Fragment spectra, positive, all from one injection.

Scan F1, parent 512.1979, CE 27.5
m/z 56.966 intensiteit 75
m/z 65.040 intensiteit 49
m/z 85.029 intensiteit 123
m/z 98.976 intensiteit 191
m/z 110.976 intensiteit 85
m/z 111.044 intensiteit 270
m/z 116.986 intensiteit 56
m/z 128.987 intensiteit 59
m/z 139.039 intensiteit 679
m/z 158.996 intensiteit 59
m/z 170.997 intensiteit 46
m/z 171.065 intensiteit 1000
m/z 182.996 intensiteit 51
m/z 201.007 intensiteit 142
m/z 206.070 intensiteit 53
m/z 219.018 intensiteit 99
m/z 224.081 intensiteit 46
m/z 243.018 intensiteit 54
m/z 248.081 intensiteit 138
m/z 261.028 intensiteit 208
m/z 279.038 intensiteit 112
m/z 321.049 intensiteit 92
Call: Ion formula C20H34NO14+; adduct and structure open.
Peak formulas, by exact mass: 65.040 C5H5+ | 85.029 C4H5O2+ | 111.044 C6H7O2+ | 139.039 C7H7O3+ | 171.065 C8H11O4+ | 261.028 C12H7NO6+• | 279.038 C12H9NO7+•

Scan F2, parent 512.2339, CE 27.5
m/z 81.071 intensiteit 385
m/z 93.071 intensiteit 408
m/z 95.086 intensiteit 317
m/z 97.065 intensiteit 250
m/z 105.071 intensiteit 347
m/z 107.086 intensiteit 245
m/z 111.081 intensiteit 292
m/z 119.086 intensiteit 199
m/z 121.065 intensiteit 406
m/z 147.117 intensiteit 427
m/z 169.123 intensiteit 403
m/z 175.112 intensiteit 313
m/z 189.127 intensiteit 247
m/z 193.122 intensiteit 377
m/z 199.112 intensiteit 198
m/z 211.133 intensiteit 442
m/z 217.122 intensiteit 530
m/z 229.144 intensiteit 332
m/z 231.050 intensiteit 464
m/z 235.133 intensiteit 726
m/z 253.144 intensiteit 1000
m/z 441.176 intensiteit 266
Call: C21H38NO13+; most likely C21H34O13 as [M+NH4]+. No structure assigned.
Peak formulas, by exact mass: 81.071 C6H9+ | 93.071 C7H9+ | 95.086 C7H11+ | 97.065 C6H9O+ | 105.071 C8H9+ | 107.086 C8H11+ | 111.081 C7H11O+ | 119.086 C9H11+ | 121.065 C8H9O+ | 147.117 C11H15+ | 169.123 C10H17O2+ | 175.112 C12H15O+ | 189.127 C13H17O+ | 193.122 C12H17O2+ | 199.112 C14H15O+ | 211.133 C12H19O3+ | 217.122 C14H17O2+ | 229.144 C12H21O4+ | 231.050 C9H11O7+ | 235.133 C14H19O3+ | 253.144 C14H21O4+ | 441.176 C21H29O10+ (H9NO3 lost)

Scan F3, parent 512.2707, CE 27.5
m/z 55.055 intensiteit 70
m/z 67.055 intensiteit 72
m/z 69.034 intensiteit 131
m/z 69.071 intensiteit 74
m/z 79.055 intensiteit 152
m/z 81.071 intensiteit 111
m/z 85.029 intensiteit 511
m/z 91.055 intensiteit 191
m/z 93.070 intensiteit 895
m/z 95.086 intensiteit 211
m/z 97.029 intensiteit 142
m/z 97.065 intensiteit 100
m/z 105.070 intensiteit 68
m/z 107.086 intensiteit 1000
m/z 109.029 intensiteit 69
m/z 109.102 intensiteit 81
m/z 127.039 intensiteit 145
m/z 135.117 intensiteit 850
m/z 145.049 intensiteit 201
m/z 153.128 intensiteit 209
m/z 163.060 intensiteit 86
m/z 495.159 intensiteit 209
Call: C22H42NO12+; most likely C22H38O12 as [M+NH4]+. No structure assigned.
Peak formulas, by exact mass: 55.055 C4H7+ | 67.055 C5H7+ | 69.034 C4H5O+ | 69.071 C5H9+ | 79.055 C6H7+ | 81.071 C6H9+ | 85.029 C4H5O2+ | 91.055 C7H7+ | 93.070 C7H9+ | 95.086 C7H11+ | 97.029 C5H5O2+ | 97.065 C6H9O+ | 105.070 C8H9+ | 107.086 C8H11+ | 109.029 C6H5O2+ | 109.102 C8H13+ | 127.039 C6H7O3+ | 135.117 C10H15+ | 145.049 C6H9O4+ | 153.128 C10H17O+ | 163.060 C6H11O5+

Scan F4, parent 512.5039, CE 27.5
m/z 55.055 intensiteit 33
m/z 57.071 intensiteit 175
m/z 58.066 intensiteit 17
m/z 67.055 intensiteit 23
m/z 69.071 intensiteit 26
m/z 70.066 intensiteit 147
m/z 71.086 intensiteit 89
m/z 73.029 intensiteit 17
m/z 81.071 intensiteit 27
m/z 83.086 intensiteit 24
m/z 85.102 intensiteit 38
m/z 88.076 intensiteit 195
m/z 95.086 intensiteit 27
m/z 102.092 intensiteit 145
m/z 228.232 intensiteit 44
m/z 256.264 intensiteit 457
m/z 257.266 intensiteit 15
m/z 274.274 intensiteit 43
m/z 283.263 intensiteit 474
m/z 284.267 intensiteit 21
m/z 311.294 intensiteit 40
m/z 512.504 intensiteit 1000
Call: Ion formula C32H66NO3+; adduct and structure open.
Peak formulas, by exact mass: 55.055 C4H7+ | 57.071 C4H9+ | 67.055 C5H7+ | 69.071 C5H9+ | 71.086 C5H11+ | 81.071 C6H9+ | 83.086 C6H11+ | 85.102 C6H13+ | 95.086 C7H11+ | 228.232 C14H30NO+ | 256.264 C16H34NO+ | 283.263 C18H35O2+ | 512.504 precursor

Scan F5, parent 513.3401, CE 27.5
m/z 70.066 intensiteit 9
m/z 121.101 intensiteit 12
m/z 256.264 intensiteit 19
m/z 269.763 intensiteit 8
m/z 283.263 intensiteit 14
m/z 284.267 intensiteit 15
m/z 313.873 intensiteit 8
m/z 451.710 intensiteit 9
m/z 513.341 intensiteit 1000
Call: Unknown.

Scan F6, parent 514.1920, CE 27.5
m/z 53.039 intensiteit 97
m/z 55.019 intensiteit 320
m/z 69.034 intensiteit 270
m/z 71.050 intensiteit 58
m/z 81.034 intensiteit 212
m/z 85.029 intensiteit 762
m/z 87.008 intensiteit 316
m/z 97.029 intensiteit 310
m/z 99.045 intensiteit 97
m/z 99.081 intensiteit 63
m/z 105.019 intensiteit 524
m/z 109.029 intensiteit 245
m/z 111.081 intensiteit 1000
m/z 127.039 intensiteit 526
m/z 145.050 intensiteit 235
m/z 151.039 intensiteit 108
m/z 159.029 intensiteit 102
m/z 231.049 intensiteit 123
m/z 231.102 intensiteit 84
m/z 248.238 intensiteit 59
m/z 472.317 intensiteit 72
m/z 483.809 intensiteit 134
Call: C23H32NO12+; most likely C23H28O12 as [M+NH4]+. No structure assigned.
Peak formulas, by exact mass: 53.039 C4H5+ | 55.019 C3H3O+ | 69.034 C4H5O+ | 71.050 C4H7O+ | 81.034 C5H5O+ | 85.029 C4H5O2+ | 87.008 C3H3O3+ | 97.029 C5H5O2+ | 99.045 C5H7O2+ | 99.081 C6H11O+ | 105.019 C3H5O4+ | 109.029 C6H5O2+ | 111.081 C7H11O+ | 127.039 C6H7O3+ | 145.050 C6H9O4+ | 151.039 C8H7O3+ | 159.029 C6H7O5+ | 231.102 C14H15O3+

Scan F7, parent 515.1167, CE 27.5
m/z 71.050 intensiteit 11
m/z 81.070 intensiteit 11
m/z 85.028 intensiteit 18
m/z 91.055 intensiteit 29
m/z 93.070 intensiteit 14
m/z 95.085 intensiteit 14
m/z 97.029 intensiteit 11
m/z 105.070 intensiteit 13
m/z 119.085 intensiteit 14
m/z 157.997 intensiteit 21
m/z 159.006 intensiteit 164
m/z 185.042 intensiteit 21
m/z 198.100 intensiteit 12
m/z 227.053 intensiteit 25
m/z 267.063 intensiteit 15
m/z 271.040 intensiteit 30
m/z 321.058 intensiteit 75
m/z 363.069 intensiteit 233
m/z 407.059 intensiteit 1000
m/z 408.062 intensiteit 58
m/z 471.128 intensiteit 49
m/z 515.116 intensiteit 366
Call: C23H24NaO12+; most likely C23H24O12 as [M+Na]+. No structure assigned.
Peak formulas, by exact mass: 159.006 C7H4NaO3+ | 321.058 C13H14NaO8+ | 363.069 C15H16NaO9+ | 407.059 C16H16NaO11+ | 471.128 C22H24NaO10+ (CO2 lost) | 515.116 precursor

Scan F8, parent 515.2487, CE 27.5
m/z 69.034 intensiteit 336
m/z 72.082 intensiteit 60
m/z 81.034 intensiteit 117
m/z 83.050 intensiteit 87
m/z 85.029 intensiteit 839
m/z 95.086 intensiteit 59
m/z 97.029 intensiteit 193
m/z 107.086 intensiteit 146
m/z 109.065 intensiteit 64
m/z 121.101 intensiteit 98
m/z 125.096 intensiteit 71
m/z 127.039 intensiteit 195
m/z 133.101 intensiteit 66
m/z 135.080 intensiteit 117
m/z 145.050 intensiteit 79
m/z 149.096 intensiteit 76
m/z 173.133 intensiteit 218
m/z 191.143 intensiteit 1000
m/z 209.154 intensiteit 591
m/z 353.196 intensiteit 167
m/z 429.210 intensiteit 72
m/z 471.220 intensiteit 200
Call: Ion formula C25H39O11+; adduct and structure open.
Peak formulas, by exact mass: 69.034 C4H5O+ | 81.034 C5H5O+ | 83.050 C5H7O+ | 85.029 C4H5O2+ | 95.086 C7H11+ | 97.029 C5H5O2+ | 107.086 C8H11+ | 109.065 C7H9O+ | 121.101 C9H13+ | 125.096 C8H13O+ | 127.039 C6H7O3+ | 133.101 C10H13+ | 135.080 C9H11O+ | 145.050 C6H9O4+ | 149.096 C10H13O+ | 173.133 C13H17+ | 191.143 C13H19O+ | 209.154 C13H21O2+ | 353.196 C19H29O6+

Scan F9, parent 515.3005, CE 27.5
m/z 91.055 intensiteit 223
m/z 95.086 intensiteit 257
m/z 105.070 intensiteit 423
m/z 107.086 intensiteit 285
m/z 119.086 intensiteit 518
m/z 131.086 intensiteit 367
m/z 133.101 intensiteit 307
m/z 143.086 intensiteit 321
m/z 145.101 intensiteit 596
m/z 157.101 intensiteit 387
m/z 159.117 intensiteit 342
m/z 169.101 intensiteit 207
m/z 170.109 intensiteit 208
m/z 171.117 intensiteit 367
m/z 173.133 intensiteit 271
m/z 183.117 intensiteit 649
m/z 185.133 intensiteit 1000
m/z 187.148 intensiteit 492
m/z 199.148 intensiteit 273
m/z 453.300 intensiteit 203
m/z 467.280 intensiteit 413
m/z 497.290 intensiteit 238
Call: Ion formula C30H43O7+; adduct and structure open.
Peak formulas, by exact mass: 91.055 C7H7+ | 95.086 C7H11+ | 105.070 C8H9+ | 107.086 C8H11+ | 119.086 C9H11+ | 131.086 C10H11+ | 133.101 C10H13+ | 143.086 C11H11+ | 145.101 C11H13+ | 157.101 C12H13+ | 159.117 C12H15+ | 169.101 C13H13+ | 170.109 C13H14+• | 171.117 C13H15+ | 173.133 C13H17+ | 183.117 C14H15+ | 185.133 C14H17+ | 187.148 C14H19+ | 199.148 C15H19+ | 453.300 C29H41O4+ (CH2O3 lost) | 467.280 C29H39O5+ (CH4O2 lost) | 497.290 C30H41O6+ (H2O lost)

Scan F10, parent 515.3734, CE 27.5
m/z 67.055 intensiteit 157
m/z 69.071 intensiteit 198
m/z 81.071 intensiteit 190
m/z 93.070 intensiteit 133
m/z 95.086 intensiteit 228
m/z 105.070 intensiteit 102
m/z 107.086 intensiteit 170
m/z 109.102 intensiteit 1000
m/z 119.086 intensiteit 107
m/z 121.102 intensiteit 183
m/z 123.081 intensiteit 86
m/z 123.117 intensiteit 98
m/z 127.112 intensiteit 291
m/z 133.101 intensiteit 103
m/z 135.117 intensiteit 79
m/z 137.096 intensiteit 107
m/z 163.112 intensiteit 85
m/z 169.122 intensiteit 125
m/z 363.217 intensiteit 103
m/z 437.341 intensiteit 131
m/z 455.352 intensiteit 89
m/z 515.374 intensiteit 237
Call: Ion formula C32H51O5+; adduct and structure open.
Peak formulas, by exact mass: 67.055 C5H7+ | 69.071 C5H9+ | 81.071 C6H9+ | 93.070 C7H9+ | 95.086 C7H11+ | 105.070 C8H9+ | 107.086 C8H11+ | 109.102 C8H13+ | 119.086 C9H11+ | 121.102 C9H13+ | 123.081 C8H11O+ | 123.117 C9H15+ | 127.112 C8H15O+ | 133.101 C10H13+ | 135.117 C10H15+ | 137.096 C9H13O+ | 163.112 C11H15O+ | 169.122 C10H17O2+ | 363.217 C21H31O5+ | 437.341 C30H45O2+ (C2H6O3 lost) | 455.352 C30H47O3+ (C2H4O2 lost) | 515.374 precursor

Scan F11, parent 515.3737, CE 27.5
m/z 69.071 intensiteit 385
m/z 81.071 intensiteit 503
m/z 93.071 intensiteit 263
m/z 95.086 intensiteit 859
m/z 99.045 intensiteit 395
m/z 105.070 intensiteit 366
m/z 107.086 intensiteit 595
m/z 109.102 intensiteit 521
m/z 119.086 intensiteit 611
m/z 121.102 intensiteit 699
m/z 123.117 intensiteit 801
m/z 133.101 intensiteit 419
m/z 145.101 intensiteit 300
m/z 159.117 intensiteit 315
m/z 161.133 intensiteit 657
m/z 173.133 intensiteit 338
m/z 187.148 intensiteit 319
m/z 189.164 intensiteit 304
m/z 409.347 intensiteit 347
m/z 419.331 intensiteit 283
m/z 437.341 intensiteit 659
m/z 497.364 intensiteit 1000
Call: Ion formula C32H51O5+; adduct and structure open.
Peak formulas, by exact mass: 69.071 C5H9+ | 81.071 C6H9+ | 93.071 C7H9+ | 95.086 C7H11+ | 99.045 C5H7O2+ | 105.070 C8H9+ | 107.086 C8H11+ | 109.102 C8H13+ | 119.086 C9H11+ | 121.102 C9H13+ | 123.117 C9H15+ | 133.101 C10H13+ | 145.101 C11H13+ | 159.117 C12H15+ | 161.133 C12H17+ | 173.133 C13H17+ | 187.148 C14H19+ | 189.164 C14H21+ | 409.347 C29H45O+ | 419.331 C30H43O+ (C2H8O4 lost) | 437.341 C30H45O2+ (C2H6O3 lost) | 497.364 C32H49O4+ (H2O lost)

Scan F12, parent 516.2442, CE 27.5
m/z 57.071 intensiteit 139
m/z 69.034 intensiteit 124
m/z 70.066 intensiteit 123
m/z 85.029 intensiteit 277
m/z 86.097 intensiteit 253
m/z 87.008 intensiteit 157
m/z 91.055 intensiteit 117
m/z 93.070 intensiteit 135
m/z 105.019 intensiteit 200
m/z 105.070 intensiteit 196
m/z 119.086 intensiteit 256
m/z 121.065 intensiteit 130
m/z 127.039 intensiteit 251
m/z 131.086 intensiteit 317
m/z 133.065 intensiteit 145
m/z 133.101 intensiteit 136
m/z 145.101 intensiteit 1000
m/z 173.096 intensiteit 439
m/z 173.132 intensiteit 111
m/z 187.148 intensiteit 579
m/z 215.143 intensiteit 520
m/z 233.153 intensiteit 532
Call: Ion formula C24H38NO11+; adduct and structure open.
Peak formulas, by exact mass: 57.071 C4H9+ | 69.034 C4H5O+ | 85.029 C4H5O2+ | 87.008 C3H3O3+ | 91.055 C7H7+ | 93.070 C7H9+ | 105.019 C3H5O4+ | 105.070 C8H9+ | 119.086 C9H11+ | 121.065 C8H9O+ | 127.039 C6H7O3+ | 131.086 C10H11+ | 133.065 C9H9O+ | 133.101 C10H13+ | 145.101 C11H13+ | 173.096 C12H13O+ | 173.132 C13H17+ | 187.148 C14H19+ | 215.143 C15H19O+ | 233.153 C15H21O2+

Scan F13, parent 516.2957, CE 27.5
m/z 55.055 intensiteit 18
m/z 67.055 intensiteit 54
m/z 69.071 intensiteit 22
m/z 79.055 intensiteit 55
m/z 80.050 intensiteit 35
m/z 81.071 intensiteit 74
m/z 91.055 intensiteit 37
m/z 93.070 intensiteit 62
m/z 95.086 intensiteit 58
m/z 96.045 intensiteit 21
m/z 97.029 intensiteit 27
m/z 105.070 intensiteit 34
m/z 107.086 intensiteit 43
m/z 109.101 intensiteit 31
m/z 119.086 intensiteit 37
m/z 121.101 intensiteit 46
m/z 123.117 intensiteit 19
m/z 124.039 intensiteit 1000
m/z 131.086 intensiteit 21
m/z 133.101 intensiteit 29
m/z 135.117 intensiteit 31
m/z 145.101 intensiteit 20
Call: Ion formula C29H42NO7+; adduct and structure open.
Peak formulas, by exact mass: 67.055 C5H7+ | 79.055 C6H7+ | 81.071 C6H9+ | 93.070 C7H9+ | 95.086 C7H11+ | 107.086 C8H11+ | 121.101 C9H13+ | 124.039 C6H6NO2+

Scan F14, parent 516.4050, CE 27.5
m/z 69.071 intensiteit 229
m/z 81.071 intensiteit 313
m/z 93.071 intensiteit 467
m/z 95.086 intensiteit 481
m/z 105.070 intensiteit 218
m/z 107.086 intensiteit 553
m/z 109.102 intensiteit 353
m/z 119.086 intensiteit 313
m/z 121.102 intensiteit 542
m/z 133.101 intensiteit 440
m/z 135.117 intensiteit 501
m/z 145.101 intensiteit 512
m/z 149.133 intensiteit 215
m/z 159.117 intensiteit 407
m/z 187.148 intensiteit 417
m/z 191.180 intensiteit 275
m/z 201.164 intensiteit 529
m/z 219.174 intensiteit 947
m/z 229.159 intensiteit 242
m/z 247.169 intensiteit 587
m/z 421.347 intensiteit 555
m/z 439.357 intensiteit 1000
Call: C32H54NO4+; most likely C32H50O4 as [M+NH4]+. No structure assigned.
Structure candidates for C32H50O4 [M+NH4]+, most likely first: 2a-Acetoxy-3,22-stictandione, CC(=O)OC1CC2(C)C(CCC3(C)C2CCC2C4(C)CCC(C)(C)C(=O)C4CCC23C)C(C)(C)C1=O 0.35 | something else 0.65
Peak formulas, by exact mass: 69.071 C5H9+ | 81.071 C6H9+ | 93.071 C7H9+ | 95.086 C7H11+ | 105.070 C8H9+ | 107.086 C8H11+ | 109.102 C8H13+ | 119.086 C9H11+ | 121.102 C9H13+ | 133.101 C10H13+ | 135.117 C10H15+ | 145.101 C11H13+ | 149.133 C11H17+ | 159.117 C12H15+ | 187.148 C14H19+ | 191.180 C14H23+ | 201.164 C15H21+ | 219.174 C15H23O+ | 229.159 C16H21O+ | 247.169 C16H23O2+ | 421.347 C30H45O+ (C2H9NO3 lost) | 439.357 C30H47O2+ (C2H7NO2 lost)

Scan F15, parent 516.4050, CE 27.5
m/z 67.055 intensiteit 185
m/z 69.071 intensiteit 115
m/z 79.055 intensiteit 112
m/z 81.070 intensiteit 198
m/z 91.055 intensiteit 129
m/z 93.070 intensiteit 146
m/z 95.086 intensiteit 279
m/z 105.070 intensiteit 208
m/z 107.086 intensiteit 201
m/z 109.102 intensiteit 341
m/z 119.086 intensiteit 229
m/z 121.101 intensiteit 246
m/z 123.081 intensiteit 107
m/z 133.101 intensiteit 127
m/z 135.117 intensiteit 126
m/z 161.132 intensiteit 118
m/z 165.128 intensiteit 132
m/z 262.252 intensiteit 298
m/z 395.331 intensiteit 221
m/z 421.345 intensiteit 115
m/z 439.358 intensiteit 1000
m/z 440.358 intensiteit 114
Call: C32H54NO4+; most likely C32H50O4 as [M+NH4]+. No structure assigned.
Peak formulas, by exact mass: 67.055 C5H7+ | 69.071 C5H9+ | 79.055 C6H7+ | 81.070 C6H9+ | 91.055 C7H7+ | 93.070 C7H9+ | 95.086 C7H11+ | 105.070 C8H9+ | 107.086 C8H11+ | 109.102 C8H13+ | 119.086 C9H11+ | 121.101 C9H13+ | 123.081 C8H11O+ | 133.101 C10H13+ | 135.117 C10H15+ | 161.132 C12H17+ | 165.128 C11H17O+ | 395.331 C28H43O+ | 439.358 C30H47O2+ (C2H7NO2 lost)

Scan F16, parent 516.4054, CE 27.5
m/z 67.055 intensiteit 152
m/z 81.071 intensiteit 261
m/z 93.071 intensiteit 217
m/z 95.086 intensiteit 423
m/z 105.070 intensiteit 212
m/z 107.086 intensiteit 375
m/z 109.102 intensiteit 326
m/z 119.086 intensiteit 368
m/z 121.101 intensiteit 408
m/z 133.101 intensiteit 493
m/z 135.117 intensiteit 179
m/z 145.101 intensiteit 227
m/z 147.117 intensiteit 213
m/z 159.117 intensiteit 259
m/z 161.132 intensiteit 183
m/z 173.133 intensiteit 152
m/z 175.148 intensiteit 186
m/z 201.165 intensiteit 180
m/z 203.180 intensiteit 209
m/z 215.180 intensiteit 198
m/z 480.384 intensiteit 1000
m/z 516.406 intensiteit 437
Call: Level 3: related to the [M+H-H2O]+ ion of Panaxatriol, CC1(C)CCCC(C)(C2CCC3(C)C2C(O)CC2C4(C)CCC(O)C(C)(C)C4C(O)CC23C)O1, with +C2H3NO (+57.0215 Da). That gives C32H54NO4+. The scaffold is a hypothesis.
Peak formulas, by exact mass: 67.055 C5H7+ | 81.071 C6H9+ | 93.071 C7H9+ | 95.086 C7H11+ | 105.070 C8H9+ | 107.086 C8H11+ | 109.102 C8H13+ | 119.086 C9H11+ | 121.101 C9H13+ | 133.101 C10H13+ | 135.117 C10H15+ | 145.101 C11H13+ | 147.117 C11H15+ | 159.117 C12H15+ | 161.132 C12H17+ | 173.133 C13H17+ | 175.148 C13H19+ | 201.165 C15H21+ | 203.180 C15H23+ | 215.180 C16H23+ | 480.384 C32H50NO2+ (2 H2O lost) | 516.406 precursor

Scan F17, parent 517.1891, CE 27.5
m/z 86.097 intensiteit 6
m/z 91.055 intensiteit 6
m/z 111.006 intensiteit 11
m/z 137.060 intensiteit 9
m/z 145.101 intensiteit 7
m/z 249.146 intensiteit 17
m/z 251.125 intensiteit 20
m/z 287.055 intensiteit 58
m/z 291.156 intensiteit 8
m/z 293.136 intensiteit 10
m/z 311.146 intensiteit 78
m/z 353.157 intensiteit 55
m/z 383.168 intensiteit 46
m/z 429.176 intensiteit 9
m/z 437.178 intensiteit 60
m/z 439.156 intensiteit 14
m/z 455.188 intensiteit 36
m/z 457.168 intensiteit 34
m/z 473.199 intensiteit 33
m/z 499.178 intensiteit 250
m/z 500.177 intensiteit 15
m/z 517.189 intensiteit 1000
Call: C21H34NaO13+; most likely C21H34O13 as [M+Na]+. No structure assigned.
Peak formulas, by exact mass: 111.006 C3H4NaO3+ | 249.146 C13H22NaO3+ | 251.125 C12H20NaO4+ | 293.136 C14H22NaO5+ | 311.146 C14H24NaO6+ | 353.157 C16H26NaO7+ | 383.168 C17H28NaO8+ | 437.178 C20H30NaO9+ (CH4O4 lost) | 457.168 C19H30NaO11+ (C2H4O2 lost) | 473.199 C20H34NaO11+ (CO2 lost) | 499.178 C21H32NaO12+ (H2O lost) | 517.189 precursor

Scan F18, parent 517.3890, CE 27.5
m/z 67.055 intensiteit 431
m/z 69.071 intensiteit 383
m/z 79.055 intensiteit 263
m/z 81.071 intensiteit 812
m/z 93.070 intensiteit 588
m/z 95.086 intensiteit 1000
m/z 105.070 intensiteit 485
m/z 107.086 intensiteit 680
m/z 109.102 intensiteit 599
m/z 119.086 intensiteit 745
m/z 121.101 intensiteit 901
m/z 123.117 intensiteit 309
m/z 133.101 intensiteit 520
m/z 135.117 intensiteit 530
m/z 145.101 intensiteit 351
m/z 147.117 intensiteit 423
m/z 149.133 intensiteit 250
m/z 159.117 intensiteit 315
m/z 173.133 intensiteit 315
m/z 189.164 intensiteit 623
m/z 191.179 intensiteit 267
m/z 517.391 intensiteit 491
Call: Ion formula C32H53O5+; adduct and structure open.
Peak formulas, by exact mass: 67.055 C5H7+ | 69.071 C5H9+ | 79.055 C6H7+ | 81.071 C6H9+ | 93.070 C7H9+ | 95.086 C7H11+ | 105.070 C8H9+ | 107.086 C8H11+ | 109.102 C8H13+ | 119.086 C9H11+ | 121.101 C9H13+ | 123.117 C9H15+ | 133.101 C10H13+ | 135.117 C10H15+ | 145.101 C11H13+ | 147.117 C11H15+ | 149.133 C11H17+ | 159.117 C12H15+ | 173.133 C13H17+ | 189.164 C14H21+ | 191.179 C14H23+ | 517.391 precursor

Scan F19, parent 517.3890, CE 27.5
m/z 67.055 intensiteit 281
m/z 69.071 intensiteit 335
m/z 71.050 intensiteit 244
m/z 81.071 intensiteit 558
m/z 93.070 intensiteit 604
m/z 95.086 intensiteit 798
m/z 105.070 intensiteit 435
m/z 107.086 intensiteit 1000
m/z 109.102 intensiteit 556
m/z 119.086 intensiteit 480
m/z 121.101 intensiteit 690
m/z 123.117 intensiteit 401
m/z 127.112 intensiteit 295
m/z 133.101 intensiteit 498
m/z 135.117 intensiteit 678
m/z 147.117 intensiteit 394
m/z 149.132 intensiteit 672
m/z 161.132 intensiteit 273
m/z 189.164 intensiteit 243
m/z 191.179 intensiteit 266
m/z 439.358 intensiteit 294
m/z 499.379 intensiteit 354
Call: Level 3: related to the [M+H-H2O]+ ion of alisol A 24-acetate, CC(=O)OC(C(O)CC(C)C1=C2CC(O)C3C4(C)CCC(=O)C(C)(C)C4CCC3(C)C2(C)CC1)C(C)(C)O, with +H2 (+2.0157 Da). Ion formula C32H53O5+. Probably two more hydrogens (a reduced form); the site is not known. Treat the relationship as a lead only.
Peak formulas, by exact mass: 67.055 C5H7+ | 69.071 C5H9+ | 81.071 C6H9+ | 93.070 C7H9+ | 95.086 C7H11+ | 105.070 C8H9+ | 107.086 C8H11+ | 109.102 C8H13+ | 119.086 C9H11+ | 121.101 C9H13+ | 123.117 C9H15+ | 127.112 C8H15O+ | 133.101 C10H13+ | 135.117 C10H15+ | 147.117 C11H15+ | 149.132 C11H17+ | 161.132 C12H17+ | 189.164 C14H21+ | 191.179 C14H23+

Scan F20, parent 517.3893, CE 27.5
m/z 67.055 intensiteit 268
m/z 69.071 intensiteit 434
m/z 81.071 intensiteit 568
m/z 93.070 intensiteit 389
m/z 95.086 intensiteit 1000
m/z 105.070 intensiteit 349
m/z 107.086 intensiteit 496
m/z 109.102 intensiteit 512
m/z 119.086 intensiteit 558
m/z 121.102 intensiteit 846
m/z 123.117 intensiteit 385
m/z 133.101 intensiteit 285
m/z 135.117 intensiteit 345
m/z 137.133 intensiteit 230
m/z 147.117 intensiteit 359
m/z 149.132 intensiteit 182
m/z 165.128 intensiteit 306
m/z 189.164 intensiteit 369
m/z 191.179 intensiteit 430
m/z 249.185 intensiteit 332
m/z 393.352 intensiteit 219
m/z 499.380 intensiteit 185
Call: Ion formula C32H53O5+; adduct and structure open.
Peak formulas, by exact mass: 67.055 C5H7+ | 69.071 C5H9+ | 81.071 C6H9+ | 93.070 C7H9+ | 95.086 C7H11+ | 105.070 C8H9+ | 107.086 C8H11+ | 109.102 C8H13+ | 119.086 C9H11+ | 121.102 C9H13+ | 123.117 C9H15+ | 133.101 C10H13+ | 135.117 C10H15+ | 137.133 C10H17+ | 147.117 C11H15+ | 149.132 C11H17+ | 165.128 C11H17O+ | 189.164 C14H21+ | 191.179 C14H23+ | 249.185 C16H25O2+ | 393.352 C29H45+ | 499.380 C32H51O4+ (H2O lost)

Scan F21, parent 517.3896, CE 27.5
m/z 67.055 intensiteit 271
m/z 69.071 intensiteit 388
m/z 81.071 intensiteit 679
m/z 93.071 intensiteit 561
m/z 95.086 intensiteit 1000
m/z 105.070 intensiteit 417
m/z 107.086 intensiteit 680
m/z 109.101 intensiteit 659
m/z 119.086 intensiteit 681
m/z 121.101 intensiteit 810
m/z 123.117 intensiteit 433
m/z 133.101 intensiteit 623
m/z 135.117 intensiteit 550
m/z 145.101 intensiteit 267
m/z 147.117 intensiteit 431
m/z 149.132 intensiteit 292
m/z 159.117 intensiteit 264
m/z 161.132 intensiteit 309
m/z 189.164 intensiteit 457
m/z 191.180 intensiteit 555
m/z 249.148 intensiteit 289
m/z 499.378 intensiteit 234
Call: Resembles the [M+H]+ spectrum of 4,5,9,9,13,20,20-heptamethyl-24-oxahexacyclo[17.3.2.0<1,18>.0<4,17>.0<5,14>.0< 8,13>]tetracos-10-yl acetate (CC(=O)OC1CCC2(C)C(CCC3(C)C2CCC2C4C5OCC4(CCC5(C)C)CCC23C)C1(C)C, m/z 485.3989); the precursor differs by +O2. So [M+H]+ of C32H52O5. Suggests two more oxygens. The scaffold is a hypothesis.
Peak formulas, by exact mass: 67.055 C5H7+ | 69.071 C5H9+ | 81.071 C6H9+ | 93.071 C7H9+ | 95.086 C7H11+ | 105.070 C8H9+ | 107.086 C8H11+ | 109.101 C8H13+ | 119.086 C9H11+ | 121.101 C9H13+ | 123.117 C9H15+ | 133.101 C10H13+ | 135.117 C10H15+ | 145.101 C11H13+ | 147.117 C11H15+ | 149.132 C11H17+ | 159.117 C12H15+ | 161.132 C12H17+ | 189.164 C14H21+ | 191.180 C14H23+

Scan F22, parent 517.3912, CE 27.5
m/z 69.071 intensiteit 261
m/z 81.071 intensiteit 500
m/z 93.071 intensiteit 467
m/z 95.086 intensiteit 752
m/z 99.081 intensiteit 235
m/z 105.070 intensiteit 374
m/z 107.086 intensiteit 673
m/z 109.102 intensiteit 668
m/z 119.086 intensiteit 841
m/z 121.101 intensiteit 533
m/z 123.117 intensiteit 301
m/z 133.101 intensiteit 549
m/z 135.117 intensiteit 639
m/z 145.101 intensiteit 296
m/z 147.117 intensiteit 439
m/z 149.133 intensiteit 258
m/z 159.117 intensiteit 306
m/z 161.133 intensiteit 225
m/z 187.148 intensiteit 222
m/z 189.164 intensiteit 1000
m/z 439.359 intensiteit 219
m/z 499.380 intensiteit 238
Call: Level 3: related to the [M+H-H2O]+ ion of Panaxatriol, CC1(C)CCCC(C)(C2CCC3(C)C2C(O)CC2C4(C)CCC(O)C(C)(C)C4C(O)CC23C)O1, with +C2H2O2 (+58.0055 Da). That gives C32H53O5+. The formula is firmer than the structure.
Peak formulas, by exact mass: 69.071 C5H9+ | 81.071 C6H9+ | 93.071 C7H9+ | 95.086 C7H11+ | 99.081 C6H11O+ | 105.070 C8H9+ | 107.086 C8H11+ | 109.102 C8H13+ | 119.086 C9H11+ | 121.101 C9H13+ | 123.117 C9H15+ | 133.101 C10H13+ | 135.117 C10H15+ | 145.101 C11H13+ | 147.117 C11H15+ | 149.133 C11H17+ | 159.117 C12H15+ | 161.133 C12H17+ | 187.148 C14H19+ | 189.164 C14H21+ | 499.380 C32H51O4+ (H2O lost)

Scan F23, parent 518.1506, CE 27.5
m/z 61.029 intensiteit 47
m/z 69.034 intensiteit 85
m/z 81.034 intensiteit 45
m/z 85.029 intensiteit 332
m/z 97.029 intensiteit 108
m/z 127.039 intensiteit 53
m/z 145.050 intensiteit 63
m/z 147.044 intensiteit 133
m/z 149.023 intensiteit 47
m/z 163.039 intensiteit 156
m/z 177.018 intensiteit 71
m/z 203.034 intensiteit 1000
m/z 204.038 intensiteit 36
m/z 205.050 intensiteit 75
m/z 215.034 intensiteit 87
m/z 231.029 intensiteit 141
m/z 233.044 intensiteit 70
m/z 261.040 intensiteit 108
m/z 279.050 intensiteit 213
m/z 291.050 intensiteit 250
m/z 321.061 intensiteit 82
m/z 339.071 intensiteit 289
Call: C21H28NO14+; most likely C21H24O14 as [M+NH4]+. No structure assigned.
Peak formulas, by exact mass: 61.029 C2H5O2+ | 69.034 C4H5O+ | 81.034 C5H5O+ | 85.029 C4H5O2+ | 97.029 C5H5O2+ | 127.039 C6H7O3+ | 145.050 C6H9O4+ | 147.044 C9H7O2+ | 149.023 C8H5O3+ | 163.039 C9H7O3+ | 177.018 C9H5O4+ | 203.034 C11H7O4+ | 205.050 C11H9O4+ | 215.034 C12H7O4+ | 231.029 C12H7O5+ | 233.044 C12H9O5+ | 261.040 C13H9O6+ | 279.050 C13H11O7+ | 291.050 C14H11O7+ | 321.061 C15H13O8+ | 339.071 C15H15O9+

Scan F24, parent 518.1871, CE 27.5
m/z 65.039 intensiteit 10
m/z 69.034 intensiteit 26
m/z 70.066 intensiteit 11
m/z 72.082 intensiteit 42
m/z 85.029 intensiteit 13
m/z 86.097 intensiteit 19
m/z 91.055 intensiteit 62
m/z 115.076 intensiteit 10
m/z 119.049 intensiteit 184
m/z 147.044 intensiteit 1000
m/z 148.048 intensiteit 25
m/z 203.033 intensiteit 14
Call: C22H32NO13+; most likely C22H28O13 as [M+NH4]+. No structure assigned.
Peak formulas, by exact mass: 91.055 C7H7+ | 119.049 C8H7O+ | 147.044 C9H7O2+

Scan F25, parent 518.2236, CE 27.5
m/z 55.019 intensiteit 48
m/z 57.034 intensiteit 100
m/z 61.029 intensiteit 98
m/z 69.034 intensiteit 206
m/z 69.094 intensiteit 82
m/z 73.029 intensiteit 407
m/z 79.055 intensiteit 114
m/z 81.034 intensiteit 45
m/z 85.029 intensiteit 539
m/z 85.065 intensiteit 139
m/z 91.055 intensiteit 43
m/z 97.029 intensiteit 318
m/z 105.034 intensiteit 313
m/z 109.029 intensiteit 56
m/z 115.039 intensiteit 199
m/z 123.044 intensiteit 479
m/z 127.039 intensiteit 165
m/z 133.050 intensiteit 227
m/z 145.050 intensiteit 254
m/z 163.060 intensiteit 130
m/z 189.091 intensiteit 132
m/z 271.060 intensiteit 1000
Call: C23H36NO12+; most likely C23H32O12 as [M+NH4]+. No structure assigned.
Peak formulas, by exact mass: 55.019 C3H3O+ | 57.034 C3H5O+ | 61.029 C2H5O2+ | 69.034 C4H5O+ | 73.029 C3H5O2+ | 79.055 C6H7+ | 81.034 C5H5O+ | 85.029 C4H5O2+ | 85.065 C5H9O+ | 91.055 C7H7+ | 97.029 C5H5O2+ | 105.034 C7H5O+ | 109.029 C6H5O2+ | 115.039 C5H7O3+ | 123.044 C7H7O2+ | 127.039 C6H7O3+ | 133.050 C5H9O4+ | 145.050 C6H9O4+ | 163.060 C6H11O5+ | 189.091 C12H13O2+ | 271.060 C15H11O5+

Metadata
Source given for the study: Platycodon grandiflorus
Instrument: Q Exactive
Study: Reference metabolome of Platycodon grandiflorus, several tissues, redundant spectra removed
